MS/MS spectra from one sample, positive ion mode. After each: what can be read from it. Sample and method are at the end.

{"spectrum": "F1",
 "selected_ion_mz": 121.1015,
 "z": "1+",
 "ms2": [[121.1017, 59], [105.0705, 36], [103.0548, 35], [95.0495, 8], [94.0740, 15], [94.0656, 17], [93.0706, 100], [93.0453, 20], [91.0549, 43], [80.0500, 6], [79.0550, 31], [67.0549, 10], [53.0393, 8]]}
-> Composition C9H13+; not identified further. Confidence 0.96. tR 14.9 min.
Annotated peaks: 121.1017 C9H13+ (precursor); 105.0705 C8H9+ (CH4 lost); 93.0706 C7H9+ (C2H4 lost); 91.0549 C7H7+ (C2H6 lost); 79.0550 C6H7+ (C3H6 lost); 67.0549 C5H7+ (C4H6 lost); 53.0393 C4H5+ (C5H8 lost)

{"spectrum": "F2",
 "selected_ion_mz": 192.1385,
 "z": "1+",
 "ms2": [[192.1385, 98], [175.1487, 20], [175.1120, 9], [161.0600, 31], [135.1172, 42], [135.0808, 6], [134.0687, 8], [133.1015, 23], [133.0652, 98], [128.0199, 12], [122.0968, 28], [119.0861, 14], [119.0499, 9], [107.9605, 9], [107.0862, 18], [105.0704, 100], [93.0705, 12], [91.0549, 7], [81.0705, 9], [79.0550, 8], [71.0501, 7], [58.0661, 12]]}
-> Composition C12H18NO+; not identified further. Confidence 0.99. tR 14.9 min.
Annotated peaks: 192.1385 C12H18NO+ (precursor); 175.1120 C12H15O+ (NH3 lost); 135.1172 C10H15+ (C2H3NO lost); 135.0808 C9H11O+ (C3H7N lost); 133.1015 C10H13+ (C2H5NO lost); 133.0652 C9H9O+ (C3H9N lost); 122.0968 C8H12N+ (C4H6O lost); 119.0861 C9H11+ (C3H7NO lost); 119.0499 C8H7O+ (C4H11N lost); 107.0862 C8H11+ (C4H7NO lost); 105.0704 C8H9+ (C4H9NO lost); 93.0705 C7H9+ (C5H9NO lost); 91.0549 C7H7+; 81.0705 C6H9+; 79.0550 C6H7+; 71.0501 C4H7O+; 58.0661 C3H8N+

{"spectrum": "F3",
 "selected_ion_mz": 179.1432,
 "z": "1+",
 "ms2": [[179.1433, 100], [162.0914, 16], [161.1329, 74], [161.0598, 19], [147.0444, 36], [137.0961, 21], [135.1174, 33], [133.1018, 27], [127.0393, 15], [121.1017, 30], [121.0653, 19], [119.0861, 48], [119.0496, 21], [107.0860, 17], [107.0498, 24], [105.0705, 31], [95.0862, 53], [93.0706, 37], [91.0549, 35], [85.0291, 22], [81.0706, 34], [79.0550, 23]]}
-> Composition C12H19O+; not identified further. May be an in-source fragment. Confidence 1.00. tR 15.0 min.
Annotated peaks: 179.1433 C12H19O+ (precursor); 161.1329 C12H17+ (H2O lost); 137.0961 C9H13O+ (C3H6 lost); 135.1174 C10H15+ (C2H4O lost); 133.1018 C10H13+ (C2H6O lost); 121.1017 C9H13+ (C3H6O lost); 121.0653 C8H9O+ (C4H10 lost); 119.0861 C9H11+ (C3H8O lost); 107.0860 C8H11+ (C4H8O lost); 107.0498 C7H7O+ (C5H12 lost); 105.0705 C8H9+ (C4H10O lost); 95.0862 C7H11+ (C5H8O lost); 93.0706 C7H9+ (C5H10O lost); 91.0549 C7H7+ (C5H12O lost); 81.0706 C6H9+ (C6H10O lost); 79.0550 C6H7+

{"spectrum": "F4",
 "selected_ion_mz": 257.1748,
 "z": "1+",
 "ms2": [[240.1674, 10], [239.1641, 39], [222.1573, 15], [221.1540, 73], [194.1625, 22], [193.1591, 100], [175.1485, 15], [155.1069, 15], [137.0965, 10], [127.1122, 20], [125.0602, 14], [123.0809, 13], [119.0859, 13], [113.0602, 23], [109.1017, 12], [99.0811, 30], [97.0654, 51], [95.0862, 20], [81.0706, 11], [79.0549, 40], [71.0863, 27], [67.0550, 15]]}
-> Composition C14H25O4+; not identified further. Confidence 1.00. tR 15.0 min.
Annotated peaks: 221.1540 C14H21O2+ (2 H2O lost); 193.1591 C13H21O+ (CH2O2 + H2O lost); 175.1485 C13H19+ (CH6O4 lost); 155.1069 C9H15O2+; 137.0965 C9H13O+; 127.1122 C8H15O+; 125.0602 C7H9O2+; 123.0809 C8H11O+; 119.0859 C9H11+; 113.0602 C6H9O2+; 109.1017 C8H13+; 99.0811 C6H11O+; 97.0654 C6H9O+; 95.0862 C7H11+; 81.0706 C6H9+; 79.0549 C6H7+; 71.0863 C5H11+; 67.0550 C5H7+

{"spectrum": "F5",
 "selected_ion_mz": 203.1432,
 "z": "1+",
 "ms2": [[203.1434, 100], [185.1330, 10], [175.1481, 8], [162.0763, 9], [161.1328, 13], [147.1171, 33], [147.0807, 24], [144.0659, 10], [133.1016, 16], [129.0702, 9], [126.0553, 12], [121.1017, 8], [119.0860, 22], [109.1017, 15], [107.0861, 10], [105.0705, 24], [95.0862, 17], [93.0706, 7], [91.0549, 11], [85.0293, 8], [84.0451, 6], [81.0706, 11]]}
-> Composition C14H19O+; not identified further. Confidence 0.99. tR 15.0 min.
Annotated peaks: 203.1434 C14H19O+ (precursor); 185.1330 C14H17+ (H2O lost); 175.1481 C13H19+ (CO lost); 161.1328 C12H17+ (C2H2O lost); 147.1171 C11H15+ (C3H4O lost); 147.0807 C10H11O+ (C4H8 lost); 133.1016 C10H13+ (C4H6O lost); 129.0702 C10H9+ (C4H10O lost); 121.1017 C9H13+ (C5H6O lost); 119.0860 C9H11+ (C5H8O lost); 109.1017 C8H13+ (C6H6O lost); 107.0861 C8H11+ (C6H8O lost); 105.0705 C8H9+ (C6H10O lost); 95.0862 C7H11+; 93.0706 C7H9+; 91.0549 C7H7+; 81.0706 C6H9+

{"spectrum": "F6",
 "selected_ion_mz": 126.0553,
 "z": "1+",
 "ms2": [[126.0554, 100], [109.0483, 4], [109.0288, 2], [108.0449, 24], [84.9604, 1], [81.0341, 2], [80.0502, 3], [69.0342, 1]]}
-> Composition C6H8NO2+; not identified further. Confidence 1.00. tR 15.1 min.
Annotated peaks: 126.0554 C6H8NO2+ (precursor); 109.0288 C6H5O2+ (NH3 lost); 108.0449 C6H6NO+ (H2O lost); 81.0341 C5H5O+ (CH3NO lost); 80.0502 C5H6N+ (CH2O2 lost); 69.0342 C4H5O+ (C2H3NO lost)

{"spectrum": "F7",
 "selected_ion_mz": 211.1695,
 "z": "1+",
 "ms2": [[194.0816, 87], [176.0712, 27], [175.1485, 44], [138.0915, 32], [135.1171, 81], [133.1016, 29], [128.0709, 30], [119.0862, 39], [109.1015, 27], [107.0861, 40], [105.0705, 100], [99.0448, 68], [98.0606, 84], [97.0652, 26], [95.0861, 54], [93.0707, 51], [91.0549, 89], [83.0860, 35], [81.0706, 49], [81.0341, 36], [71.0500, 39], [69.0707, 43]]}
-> Ion C13H23O2+, likely [M+H]+ of C13H22O2; structure open. Confidence 0.93. tR 15.1 min.
Annotated peaks: 175.1485 C13H19+ (2 H2O lost); 135.1171 C10H15+ (C3H8O2 lost); 133.1016 C10H13+ (C3H10O2 lost); 109.1015 C8H13+; 107.0861 C8H11+; 105.0705 C8H9+; 99.0448 C5H7O2+; 97.0652 C6H9O+; 95.0861 C7H11+; 93.0707 C7H9+; 91.0549 C7H7+; 83.0860 C6H11+; 81.0706 C6H9+; 81.0341 C5H5O+; 71.0500 C4H7O+; 69.0707 C5H9+

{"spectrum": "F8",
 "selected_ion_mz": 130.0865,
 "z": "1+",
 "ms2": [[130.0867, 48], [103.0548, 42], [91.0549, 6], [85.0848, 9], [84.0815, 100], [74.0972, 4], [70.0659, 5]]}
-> Ion C6H12NO2+, likely [M+H]+ of C6H11NO2; structure open. Confidence 0.91. tR 15.1 min.
Annotated peaks: 130.0867 C6H12NO2+ (precursor); 84.0815 C5H10N+ (CH2O2 lost); 74.0972 C4H12N+ (C2O2 lost); 70.0659 C4H8N+ (C2H4O2 lost)

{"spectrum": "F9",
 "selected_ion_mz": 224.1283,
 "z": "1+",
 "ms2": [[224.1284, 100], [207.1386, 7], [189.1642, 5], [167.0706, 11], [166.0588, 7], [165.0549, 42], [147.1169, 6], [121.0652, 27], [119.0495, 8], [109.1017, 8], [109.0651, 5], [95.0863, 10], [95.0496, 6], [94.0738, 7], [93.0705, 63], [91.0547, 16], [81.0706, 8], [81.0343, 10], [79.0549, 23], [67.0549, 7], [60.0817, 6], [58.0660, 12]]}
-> Composition C12H18NO3+; not identified further. Confidence 1.00. tR 15.1 min.
Annotated peaks: 224.1284 C12H18NO3+ (precursor); 167.0706 C9H11O3+ (C3H7N lost); 165.0549 C9H9O3+ (C3H9N lost); 147.1169 C11H15+ (CH3NO3 lost); 121.0652 C8H9O+; 119.0495 C8H7O+; 109.1017 C8H13+; 109.0651 C7H9O+; 95.0863 C7H11+; 95.0496 C6H7O+; 93.0705 C7H9+; 91.0547 C7H7+; 81.0706 C6H9+; 81.0343 C5H5O+; 79.0549 C6H7+; 67.0549 C5H7+; 60.0817 C3H10N+; 58.0660 C3H8N+
Ranked candidates for C12H18NO3 [M]+: tyrosine betaine, C[N+](C)(C)C(Cc1ccc(O)cc1)C(=O)O: 0.10; C[N+](C)(C)CC(OC(=O)O)c1ccccc1 (in silico): 0.05; other: 0.85

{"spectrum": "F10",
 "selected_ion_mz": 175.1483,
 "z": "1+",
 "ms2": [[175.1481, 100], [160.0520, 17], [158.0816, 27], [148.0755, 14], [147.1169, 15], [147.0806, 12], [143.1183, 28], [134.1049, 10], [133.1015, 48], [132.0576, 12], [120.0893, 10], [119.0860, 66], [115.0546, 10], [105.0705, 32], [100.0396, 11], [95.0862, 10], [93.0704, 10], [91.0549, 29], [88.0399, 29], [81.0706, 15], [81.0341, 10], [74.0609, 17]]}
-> Composition C13H19+; not identified further. Confidence 0.98. tR 15.1 min.
Annotated peaks: 175.1481 C13H19+ (precursor); 147.1169 C11H15+ (C2H4 lost); 133.1015 C10H13+ (C3H6 lost); 119.0860 C9H11+ (C4H8 lost); 105.0705 C8H9+ (C5H10 lost); 95.0862 C7H11+ (C6H8 lost); 93.0704 C7H9+ (C6H10 lost); 91.0549 C7H7+ (C6H12 lost); 81.0706 C6H9+ (C7H10 lost)

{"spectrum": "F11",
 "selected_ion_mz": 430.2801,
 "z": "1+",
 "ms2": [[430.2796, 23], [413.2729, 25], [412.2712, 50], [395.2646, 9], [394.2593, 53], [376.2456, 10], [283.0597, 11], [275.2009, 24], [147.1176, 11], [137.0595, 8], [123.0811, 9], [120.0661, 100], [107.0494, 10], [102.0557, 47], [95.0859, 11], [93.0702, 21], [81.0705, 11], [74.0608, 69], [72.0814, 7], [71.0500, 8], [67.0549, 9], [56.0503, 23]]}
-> Ion C22H40NO7+, likely [M+H]+ of C22H39NO7; structure open. Confidence 0.77. tR 15.1 min.
Annotated peaks: 430.2796 C22H40NO7+ (precursor); 412.2712 C22H38NO6+ (H2O lost); 394.2593 C22H36NO5+ (2 H2O lost); 147.1176 C11H15+; 137.0595 C8H9O2+; 123.0811 C8H11O+; 120.0661 C4H10NO3+; 107.0494 C7H7O+; 102.0557 C4H8NO2+; 95.0859 C7H11+; 93.0702 C7H9+; 81.0705 C6H9+; 74.0608 C3H8NO+; 72.0814 C4H10N+; 71.0500 C4H7O+; 67.0549 C5H7+; 56.0503 C3H6N+

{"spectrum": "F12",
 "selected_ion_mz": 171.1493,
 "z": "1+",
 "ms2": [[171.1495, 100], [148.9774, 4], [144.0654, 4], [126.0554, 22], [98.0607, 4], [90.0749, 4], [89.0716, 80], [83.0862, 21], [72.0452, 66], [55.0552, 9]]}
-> Ion C9H19N2O+, likely [M+H]+ of C9H18N2O; structure open. Confidence 0.95. tR 15.2 min.
Annotated peaks: 171.1495 C9H19N2O+ (precursor); 98.0607 C5H8NO+ (C4H11N lost); 89.0716 C3H9N2O+ (C6H10 lost); 83.0862 C6H11+ (C3H8N2O lost); 72.0452 C3H6NO+ (C6H13N lost); 55.0552 C4H7+
Ranked candidates for C9H18N2O [M+H]+: 3-Cyclohexyl-1,1-dimethylurea, CN(C)C(=O)NC1CCCCC1: 0.20; other: 0.80

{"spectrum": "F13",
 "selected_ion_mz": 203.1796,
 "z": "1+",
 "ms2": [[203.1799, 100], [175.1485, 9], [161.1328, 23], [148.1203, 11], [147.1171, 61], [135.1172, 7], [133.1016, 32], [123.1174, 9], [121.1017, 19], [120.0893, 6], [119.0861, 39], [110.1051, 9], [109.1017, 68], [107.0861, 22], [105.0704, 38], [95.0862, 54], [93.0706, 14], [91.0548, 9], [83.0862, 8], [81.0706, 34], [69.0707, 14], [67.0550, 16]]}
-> Composition C15H23+; not identified further. Confidence 1.00. tR 15.2 min.
Annotated peaks: 203.1799 C15H23+ (precursor); 175.1485 C13H19+ (C2H4 lost); 161.1328 C12H17+ (C3H6 lost); 147.1171 C11H15+ (C4H8 lost); 135.1172 C10H15+ (C5H8 lost); 133.1016 C10H13+ (C5H10 lost); 123.1174 C9H15+ (C6H8 lost); 121.1017 C9H13+ (C6H10 lost); 119.0861 C9H11+ (C6H12 lost); 109.1017 C8H13+ (C7H10 lost); 107.0861 C8H11+ (C7H12 lost); 105.0704 C8H9+ (C7H14 lost); 95.0862 C7H11+; 93.0706 C7H9+; 91.0548 C7H7+; 83.0862 C6H11+; 81.0706 C6H9+; 69.0707 C5H9+; 67.0550 C5H7+

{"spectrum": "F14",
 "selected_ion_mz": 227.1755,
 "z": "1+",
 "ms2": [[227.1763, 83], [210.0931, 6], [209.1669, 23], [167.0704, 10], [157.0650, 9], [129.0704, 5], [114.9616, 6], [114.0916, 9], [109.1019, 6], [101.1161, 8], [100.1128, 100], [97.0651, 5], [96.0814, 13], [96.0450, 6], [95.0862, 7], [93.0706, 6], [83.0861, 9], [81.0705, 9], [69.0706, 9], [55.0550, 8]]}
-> Tentative composition C12H23N2O2+. Confidence 0.84. tR 15.3 min.
Annotated peaks: 227.1763 C12H23N2O2+ (precursor); 114.0916 C6H12NO+; 109.1019 C8H13+; 100.1128 C6H14N+; 97.0651 C6H9O+; 96.0814 C6H10N+; 96.0450 C5H6NO+; 95.0862 C7H11+; 93.0706 C7H9+; 83.0861 C6H11+; 81.0705 C6H9+; 69.0706 C5H9+; 55.0550 C4H7+

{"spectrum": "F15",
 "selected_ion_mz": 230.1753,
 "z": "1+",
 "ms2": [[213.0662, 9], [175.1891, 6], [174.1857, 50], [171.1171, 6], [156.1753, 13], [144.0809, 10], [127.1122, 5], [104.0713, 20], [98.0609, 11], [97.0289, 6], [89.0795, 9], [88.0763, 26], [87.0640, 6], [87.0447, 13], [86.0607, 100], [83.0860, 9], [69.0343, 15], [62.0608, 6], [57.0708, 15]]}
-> Ion C12H24NO3+, likely [M+H]+ of C12H23NO3; structure open. Confidence 0.96. tR 15.3 min.
Annotated peaks: 174.1857 C10H24NO+ (C2O2 lost); 156.1753 C10H22N+ (C2H2O3 lost); 127.1122 C8H15O+; 104.0713 C4H10NO2+; 98.0609 C5H8NO+; 97.0289 C5H5O2+; 88.0763 C4H10NO+; 87.0447 C4H7O2+; 86.0607 C4H8NO+; 83.0860 C6H11+; 69.0343 C4H5O+; 62.0608 C2H8NO+; 57.0708 C4H9+

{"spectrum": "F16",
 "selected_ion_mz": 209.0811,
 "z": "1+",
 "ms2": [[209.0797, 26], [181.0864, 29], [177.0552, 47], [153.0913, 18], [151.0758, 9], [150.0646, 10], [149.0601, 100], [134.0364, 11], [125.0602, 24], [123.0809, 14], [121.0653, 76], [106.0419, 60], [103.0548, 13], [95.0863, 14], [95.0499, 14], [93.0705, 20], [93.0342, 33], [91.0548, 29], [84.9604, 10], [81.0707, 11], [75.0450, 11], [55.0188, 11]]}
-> Composition C11H13O4+; not identified further. Confidence 1.00. tR 15.3 min.
Annotated peaks: 209.0797 C11H13O4+ (precursor); 181.0864 C10H13O3+ (CO lost); 177.0552 C10H9O3+ (CH4O lost); 153.0913 C9H13O2+ (C2O2 lost); 151.0758 C9H11O2+ (C2H2O2 lost); 149.0601 C9H9O2+ (C2H4O2 lost); 134.0364 C8H6O2+•; 125.0602 C7H9O2+ (C4H4O2 lost); 123.0809 C8H11O+ (C3H2O3 lost); 121.0653 C8H9O+ (C3H4O3 lost); 106.0419 C7H6O+•; 103.0548 C8H7+; 95.0863 C7H11+; 95.0499 C6H7O+; 93.0705 C7H9+; 93.0342 C6H5O+; 91.0548 C7H7+; 81.0707 C6H9+; 75.0450 C3H7O2+; 55.0188 C3H3O+

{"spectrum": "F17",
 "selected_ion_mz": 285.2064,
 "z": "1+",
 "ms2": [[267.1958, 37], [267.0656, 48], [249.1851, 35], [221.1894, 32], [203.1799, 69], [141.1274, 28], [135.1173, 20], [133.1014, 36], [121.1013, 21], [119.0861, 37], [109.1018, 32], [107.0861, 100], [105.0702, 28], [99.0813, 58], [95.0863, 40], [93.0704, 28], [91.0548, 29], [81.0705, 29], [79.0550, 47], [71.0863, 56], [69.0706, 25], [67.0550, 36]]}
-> Ion C16H29O4+, likely [M+H]+ of C16H28O4; structure open. Confidence 0.80. tR 15.3 min.
Annotated peaks: 267.1958 C16H27O3+ (H2O lost); 249.1851 C16H25O2+ (2 H2O lost); 203.1799 C15H23+ (CH6O4 lost); 141.1274 C9H17O+; 135.1173 C10H15+; 133.1014 C10H13+; 121.1013 C9H13+; 119.0861 C9H11+; 109.1018 C8H13+; 107.0861 C8H11+; 105.0702 C8H9+; 99.0813 C6H11O+; 95.0863 C7H11+; 93.0704 C7H9+; 91.0548 C7H7+; 81.0705 C6H9+; 79.0550 C6H7+; 71.0863 C5H11+; 69.0706 C5H9+; 67.0550 C5H7+

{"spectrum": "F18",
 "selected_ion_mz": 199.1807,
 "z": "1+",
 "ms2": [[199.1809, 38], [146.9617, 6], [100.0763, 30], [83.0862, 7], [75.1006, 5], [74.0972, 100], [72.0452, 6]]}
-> Ion C11H23N2O+, likely [M+H]+ of C11H22N2O; structure open. Likely class: Organic carbonic acids and derivatives. Confidence 0.97. tR 15.4 min.
Annotated peaks: 199.1809 C11H23N2O+ (precursor); 100.0763 C5H10NO+ (C6H13N lost); 83.0862 C6H11+; 74.0972 C4H12N+; 72.0452 C3H6NO+
Ranked candidates for C11H22N2O [M+H]+: 3-cyclohexyl-1,1-diethylurea, CCN(CC)C(=O)NC1CCCCC1: 0.17; 3-(cyclopentylmethyl)-1,1-diethylurea, CCN(CC)C(=O)NCC1CCCC1: 0.05; other: 0.78

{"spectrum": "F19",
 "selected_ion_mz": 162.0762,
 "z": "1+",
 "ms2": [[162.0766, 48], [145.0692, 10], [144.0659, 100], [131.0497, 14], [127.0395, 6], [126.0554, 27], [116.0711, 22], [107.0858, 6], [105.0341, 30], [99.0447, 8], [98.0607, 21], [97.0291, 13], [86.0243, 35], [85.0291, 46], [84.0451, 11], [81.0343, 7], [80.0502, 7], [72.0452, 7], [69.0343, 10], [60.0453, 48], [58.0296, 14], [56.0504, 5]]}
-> Composition C6H12NO4+; not identified further. Confidence 1.00. tR 15.4 min.
Annotated peaks: 162.0766 C6H12NO4+ (precursor); 144.0659 C6H10NO3+ (H2O lost); 127.0395 C6H7O3+ (H2O + NH3 lost); 126.0554 C6H8NO2+ (2 H2O lost); 116.0711 C5H10NO2+ (CH2O2 lost); 99.0447 C5H7O2+ (CH5NO2 lost); 98.0607 C5H8NO+ (CH2O2 + H2O lost); 97.0291 C5H5O2+ (CH7NO2 lost); 86.0243 C3H4NO2+ (C3H8O2 lost); 85.0291 C4H5O2+ (C2H7NO2 lost); 84.0451 C4H6NO+ (C2H6O3 lost); 81.0343 C5H5O+ (CH7NO3 lost); 80.0502 C5H6N+ (CH6O4 lost); 72.0452 C3H6NO+ (C3H6O3 lost); 69.0343 C4H5O+ (C2H7NO3 lost); 60.0453 C2H6NO+; 58.0296 C2H4NO+; 56.0504 C3H6N+
Ranked candidates: 2-amino-3,4,5,6-tetrahydroxyhexanal, NC(C=O)C(O)C(O)C(O)CO as [M+H-H2O]+: 0.11; Glucosamine, NC1C(O)OC(CO)C(O)C1O as [M+H-H2O]+: 0.05; 3-amino-2,3-dideoxy-scyllo-inosose, NC1CC(=O)C(O)C(O)C1O as [M+H]+: 0.03; other: 0.81

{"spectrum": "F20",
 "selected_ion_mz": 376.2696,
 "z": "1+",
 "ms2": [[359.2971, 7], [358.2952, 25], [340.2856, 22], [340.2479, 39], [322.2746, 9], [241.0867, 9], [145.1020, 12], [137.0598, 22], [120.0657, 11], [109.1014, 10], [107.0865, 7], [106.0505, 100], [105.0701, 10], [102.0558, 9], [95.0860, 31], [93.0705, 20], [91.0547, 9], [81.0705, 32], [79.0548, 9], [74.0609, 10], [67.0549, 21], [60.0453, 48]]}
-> Ion C19H38NO6+, likely [M+H]+ of C19H37NO6; structure open. Confidence 0.95. tR 15.5 min.
Annotated peaks: 145.1020 C11H13+; 137.0598 C8H9O2+; 120.0657 C4H10NO3+; 109.1014 C8H13+; 107.0865 C8H11+; 106.0505 C3H8NO3+; 105.0701 C8H9+; 102.0558 C4H8NO2+; 95.0860 C7H11+; 93.0705 C7H9+; 91.0547 C7H7+; 81.0705 C6H9+; 79.0548 C6H7+; 74.0609 C3H8NO+; 67.0549 C5H7+; 60.0453 C2H6NO+

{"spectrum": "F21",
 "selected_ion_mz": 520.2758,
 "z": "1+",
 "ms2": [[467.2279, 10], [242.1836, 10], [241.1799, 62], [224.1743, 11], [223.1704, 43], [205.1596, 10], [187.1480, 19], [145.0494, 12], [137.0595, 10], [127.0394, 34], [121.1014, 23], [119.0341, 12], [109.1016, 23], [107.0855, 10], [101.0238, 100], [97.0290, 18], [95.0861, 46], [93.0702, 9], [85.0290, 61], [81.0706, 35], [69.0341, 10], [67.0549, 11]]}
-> Ion C24H42NO11+, likely [M+NH4]+ of C24H38O11; structure open. Confidence 0.99. tR 15.5 min.
Annotated peaks: 241.1799 C14H25O3+; 223.1704 C14H23O2+; 205.1596 C14H21O+; 187.1480 C14H19+; 145.0494 C6H9O4+; 137.0595 C8H9O2+; 127.0394 C6H7O3+; 121.1014 C9H13+; 119.0341 C4H7O4+; 109.1016 C8H13+; 107.0855 C8H11+; 101.0238 C4H5O3+; 97.0290 C5H5O2+; 95.0861 C7H11+; 93.0702 C7H9+; 85.0290 C4H5O2+; 81.0706 C6H9+; 69.0341 C4H5O+; 67.0549 C5H7+

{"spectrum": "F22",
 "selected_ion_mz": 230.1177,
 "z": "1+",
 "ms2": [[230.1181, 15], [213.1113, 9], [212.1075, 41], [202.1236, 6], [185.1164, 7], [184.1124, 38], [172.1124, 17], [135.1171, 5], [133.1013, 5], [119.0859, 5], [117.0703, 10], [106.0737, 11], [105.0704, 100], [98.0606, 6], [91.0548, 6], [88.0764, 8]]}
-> Ion C14H16NO2+, likely [M+H]+ of C14H15NO2; structure open. Confidence 0.87. tR 15.6 min.
Annotated peaks: 230.1181 C14H16NO2+ (precursor); 212.1075 C14H14NO+ (H2O lost); 202.1236 C13H16NO+ (CO lost); 184.1124 C13H14N+ (CH2O2 lost); 172.1124 C12H14N+ (C2H2O2 lost); 133.1013 C10H13+ (C4H3NO2 lost); 119.0859 C9H11+; 117.0703 C9H9+; 105.0704 C8H9+; 98.0606 C5H8NO+; 91.0548 C7H7+; 88.0764 C4H10NO+
Ranked candidates for C14H15NO2 [M+H]+: Ganodine, O=Cc1ccc(CO)n1CCc1ccccc1: 0.16; O=C(CO)c1cccn1CCc1ccccc1 (in silico): 0.04; other: 0.80

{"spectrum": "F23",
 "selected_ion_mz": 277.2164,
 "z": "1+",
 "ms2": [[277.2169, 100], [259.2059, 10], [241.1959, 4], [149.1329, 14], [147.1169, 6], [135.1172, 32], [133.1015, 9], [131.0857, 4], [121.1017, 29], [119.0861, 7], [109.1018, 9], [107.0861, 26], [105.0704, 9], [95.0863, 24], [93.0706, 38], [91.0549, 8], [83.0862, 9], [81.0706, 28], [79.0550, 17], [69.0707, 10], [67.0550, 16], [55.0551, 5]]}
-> Composition C18H29O2+; not identified further. Confidence 1.00. tR 15.6 min.
Annotated peaks: 277.2169 C18H29O2+ (precursor); 259.2059 C18H27O+ (H2O lost); 241.1959 C18H25+ (2 H2O lost); 149.1329 C11H17+; 147.1169 C11H15+; 135.1172 C10H15+; 133.1015 C10H13+; 131.0857 C10H11+; 121.1017 C9H13+; 119.0861 C9H11+; 109.1018 C8H13+; 107.0861 C8H11+; 105.0704 C8H9+; 95.0863 C7H11+; 93.0706 C7H9+; 91.0549 C7H7+; 83.0862 C6H11+; 81.0706 C6H9+; 79.0550 C6H7+; 69.0707 C5H9+; 67.0550 C5H7+; 55.0551 C4H7+

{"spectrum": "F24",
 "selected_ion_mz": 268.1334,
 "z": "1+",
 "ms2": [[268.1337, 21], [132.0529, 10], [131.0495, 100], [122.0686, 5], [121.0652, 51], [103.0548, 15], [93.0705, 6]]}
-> Composition C17H18NO2+; not identified further. Likely class: Cinnamic acids and derivatives. Confidence 1.00. tR 15.6 min.
Annotated peaks: 268.1337 C17H18NO2+ (precursor); 131.0495 C9H7O+; 121.0652 C8H9O+; 103.0548 C8H7+; 93.0705 C7H9+

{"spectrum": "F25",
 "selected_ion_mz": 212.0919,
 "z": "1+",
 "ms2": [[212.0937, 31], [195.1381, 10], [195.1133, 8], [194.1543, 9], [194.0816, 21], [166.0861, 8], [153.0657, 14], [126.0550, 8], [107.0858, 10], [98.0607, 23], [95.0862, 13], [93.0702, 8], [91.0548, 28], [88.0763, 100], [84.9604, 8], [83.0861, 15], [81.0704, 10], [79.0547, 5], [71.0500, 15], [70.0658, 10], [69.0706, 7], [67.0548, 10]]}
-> Composition C10H14NO4+; not identified further. Confidence 0.99. tR 15.7 min.
Annotated peaks: 212.0937 C10H14NO4+ (precursor); 194.0816 C10H12NO3+ (H2O lost); 166.0861 C9H12NO2+ (CH2O2 lost); 126.0550 C6H8NO2+ (C4H6O2 lost); 107.0858 C8H11+; 98.0607 C5H8NO+; 95.0862 C7H11+; 93.0702 C7H9+; 91.0548 C7H7+; 88.0763 C4H10NO+; 83.0861 C6H11+; 81.0704 C6H9+; 79.0547 C6H7+; 71.0500 C4H7O+; 70.0658 C4H8N+; 69.0706 C5H9+; 67.0548 C5H7+

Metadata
Species: Cyrtopodium glutiniferum
Mass spectrometer: Q Exactive Plus
Preparation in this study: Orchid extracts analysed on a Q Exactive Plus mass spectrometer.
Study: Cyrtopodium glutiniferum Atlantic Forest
